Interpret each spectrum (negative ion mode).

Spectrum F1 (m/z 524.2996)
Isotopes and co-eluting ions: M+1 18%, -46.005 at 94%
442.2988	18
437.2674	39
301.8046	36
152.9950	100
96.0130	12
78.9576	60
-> Fragments: 437.2674 C21H42O7P-, 152.9950 C3H6O5P-. Ion formula C24H47NO9P-; adduct and structure open. Likely class: Glycerophospholipids. Elutes at 107 s. Collision energy 40.

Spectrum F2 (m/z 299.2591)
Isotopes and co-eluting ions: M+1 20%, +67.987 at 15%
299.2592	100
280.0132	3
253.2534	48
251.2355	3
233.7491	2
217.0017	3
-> Ion formula C18H35O3-; adduct and structure open. Likely class: Fatty Acyls. Elutes at 108 s. Collision energy 40.

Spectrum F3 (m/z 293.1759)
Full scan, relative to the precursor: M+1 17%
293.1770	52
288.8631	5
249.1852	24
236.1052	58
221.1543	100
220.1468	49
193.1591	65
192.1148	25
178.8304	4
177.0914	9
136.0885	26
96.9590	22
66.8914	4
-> Level 4: C17H25O4-. Elutes at 110 s. Collision energy 40.

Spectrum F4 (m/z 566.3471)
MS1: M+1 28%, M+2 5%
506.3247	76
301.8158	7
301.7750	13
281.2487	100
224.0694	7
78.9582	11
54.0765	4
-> Lipid: LPC 18:1 (C26H52NO7P, [M+HCOO]-). Elutes at 110 s. Collision energy 40.

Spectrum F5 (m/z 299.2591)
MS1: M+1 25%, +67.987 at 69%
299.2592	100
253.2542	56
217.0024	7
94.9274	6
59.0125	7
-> Ion formula C18H35O3-; adduct and structure open. Likely class: Fatty Acyls. Elutes at 117 s. Collision energy 40.

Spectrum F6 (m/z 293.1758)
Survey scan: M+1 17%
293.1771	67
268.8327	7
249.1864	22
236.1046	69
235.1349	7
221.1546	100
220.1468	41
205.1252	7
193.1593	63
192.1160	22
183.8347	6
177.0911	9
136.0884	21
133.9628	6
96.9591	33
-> The ion is best explained as C17H25O4-. Elutes at 118 s. Collision energy 40.

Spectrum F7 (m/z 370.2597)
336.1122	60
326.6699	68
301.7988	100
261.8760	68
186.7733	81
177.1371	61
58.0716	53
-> Not annotated. Elutes at 126 s. Collision energy 40.

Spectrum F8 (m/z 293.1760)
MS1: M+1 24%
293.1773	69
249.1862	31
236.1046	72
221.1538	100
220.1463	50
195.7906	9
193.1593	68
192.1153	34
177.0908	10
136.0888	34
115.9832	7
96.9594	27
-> Formula only (level 4): C15H22O2, [M+CH3COO]-. Elutes at 127 s. Collision energy 40.

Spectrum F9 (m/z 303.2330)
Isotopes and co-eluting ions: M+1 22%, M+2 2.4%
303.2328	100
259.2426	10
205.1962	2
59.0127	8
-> Fragments: 259.2426 C19H31-, 205.1962 C15H25-. Ion C20H31O2-, likely [M-H]- of C20H32O2; structure open. Likely class: Fatty Acyls. Elutes at 135 s. Collision energy 40.

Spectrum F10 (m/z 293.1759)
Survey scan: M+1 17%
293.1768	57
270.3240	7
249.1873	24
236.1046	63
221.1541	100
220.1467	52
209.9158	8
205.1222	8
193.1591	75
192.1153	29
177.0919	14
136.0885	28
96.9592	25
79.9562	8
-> Formula only (level 4): ion C17H25O4-; adduct uncertain. Elutes at 148 s. Collision energy 40.

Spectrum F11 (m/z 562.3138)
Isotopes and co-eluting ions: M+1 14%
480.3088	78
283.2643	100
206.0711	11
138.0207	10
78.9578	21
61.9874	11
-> Unknown. Elutes at 152 s. Collision energy 40.

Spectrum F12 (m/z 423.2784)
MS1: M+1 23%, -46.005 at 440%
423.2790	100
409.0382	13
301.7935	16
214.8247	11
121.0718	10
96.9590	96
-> Unassigned. Elutes at 157 s. Collision energy 40.

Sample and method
Species: Homo sapiens
Mass spectrometer: Thermo Q Exactive HF hybrid Orbitrap
This injection: time: 4 days; treatment: mock infection (DMEM only); strain: A549; material: A549 cells
Dataset: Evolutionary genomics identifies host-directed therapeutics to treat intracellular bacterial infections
